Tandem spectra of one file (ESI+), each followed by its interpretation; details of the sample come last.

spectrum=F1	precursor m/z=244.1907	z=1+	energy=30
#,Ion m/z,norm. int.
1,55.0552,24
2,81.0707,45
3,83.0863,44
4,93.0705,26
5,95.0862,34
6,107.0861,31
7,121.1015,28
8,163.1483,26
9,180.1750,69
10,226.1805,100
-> C13H26NO3+; most likely C13H25NO3 as [M+H]+. No structure assigned. Likely class: Fatty Acyls. (p = 0.96). RT = 264 s.
Fragment ions: m/z 55.0552 C4H7+; m/z 81.0707 C6H9+; m/z 83.0863 C6H11+; m/z 93.0705 C7H9+; m/z 95.0862 C7H11+; m/z 107.0861 C8H11+; m/z 121.1015 C9H13+; m/z 163.1483 C12H19+ loss of CH7NO3; m/z 180.1750 C12H22N+ loss of CH2O2 + H2O; m/z 226.1805 C13H24NO2+ loss of H2O
Candidates for C13H25NO3 [M+H]+, with the chance of each: 13-amino-13-oxotridecanoic acid, NC(=O)CCCCCCCCCCCC(=O)O (in silico): 21%; none of these: 79%

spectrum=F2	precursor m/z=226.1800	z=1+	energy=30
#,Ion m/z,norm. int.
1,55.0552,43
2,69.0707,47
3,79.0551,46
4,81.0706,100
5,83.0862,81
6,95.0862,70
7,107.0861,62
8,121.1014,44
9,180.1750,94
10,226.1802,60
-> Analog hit: FA 13:1;O2 | [M+H-H2O]+ | delta -0.9840 | +HN -O. (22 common, 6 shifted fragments) That gives C13H24NO2+. Likely change: O replaced by NH (such as acid to amide). The scaffold is a hypothesis. Co-elutes with F1, which gives this ion as a fragment: possibly formed in the source. RT = 262 s.
Fragment ions: m/z 55.0552 C4H7+; m/z 69.0707 C5H9+; m/z 79.0551 C6H7+; m/z 81.0706 C6H9+; m/z 83.0862 C6H11+; m/z 95.0862 C7H11+; m/z 107.0861 C8H11+; m/z 121.1014 C9H13+; m/z 180.1750 C12H22N+ loss of CH2O2; m/z 226.1802 C13H24NO2+ (precursor)

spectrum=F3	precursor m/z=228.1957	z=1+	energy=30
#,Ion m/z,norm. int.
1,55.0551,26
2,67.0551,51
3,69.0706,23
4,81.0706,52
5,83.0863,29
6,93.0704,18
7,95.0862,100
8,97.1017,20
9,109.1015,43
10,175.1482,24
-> The ion is C13H26NO2+. (p = 1.00). RT = 315 s.
Fragment ions: m/z 55.0551 C4H7+; m/z 67.0551 C5H7+; m/z 69.0706 C5H9+; m/z 81.0706 C6H9+; m/z 83.0863 C6H11+; m/z 93.0704 C7H9+; m/z 95.0862 C7H11+; m/z 97.1017 C7H13+; m/z 109.1015 C8H13+; m/z 175.1482 C13H19+ loss of 2 H2O + NH3

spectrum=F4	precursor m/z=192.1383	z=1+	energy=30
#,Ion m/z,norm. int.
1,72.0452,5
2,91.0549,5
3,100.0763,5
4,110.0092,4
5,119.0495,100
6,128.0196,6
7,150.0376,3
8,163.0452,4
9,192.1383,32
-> The ion is C12H18NO+. Likely class: Benzene and substituted derivatives. (p = 1.00). RT = 310 s.
Fragment ions: m/z 72.0452 C3H6NO+; m/z 91.0549 C7H7+; m/z 100.0763 C5H10NO+ loss of C7H8; m/z 119.0495 C8H7O+ loss of C4H11N; m/z 192.1383 C12H18NO+ (precursor)

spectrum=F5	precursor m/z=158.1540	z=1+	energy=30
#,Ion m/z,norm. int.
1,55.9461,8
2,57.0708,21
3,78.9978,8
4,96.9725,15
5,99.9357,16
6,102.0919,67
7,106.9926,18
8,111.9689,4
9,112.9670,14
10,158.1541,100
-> C9H20NO+; most likely C9H19NO as [M+H]+. No structure assigned. (p = 0.92). RT = 328 s.
Fragment ions: m/z 57.0708 C4H9+; m/z 102.0919 C5H12NO+ loss of C4H8; m/z 158.1541 C9H20NO+ (precursor)

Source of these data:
Organism or sample type: Homo sapiens
MS platform: Thermo Q Exactive Orbitrap
Material: cultured cells
Time: 24 h
Strain: 5637 bladder cancer cell line
Method: positive mode, reversed phase
Sample: treatment: Hypoxia plus glucose restriction; sample source: 5637 cells
Dataset: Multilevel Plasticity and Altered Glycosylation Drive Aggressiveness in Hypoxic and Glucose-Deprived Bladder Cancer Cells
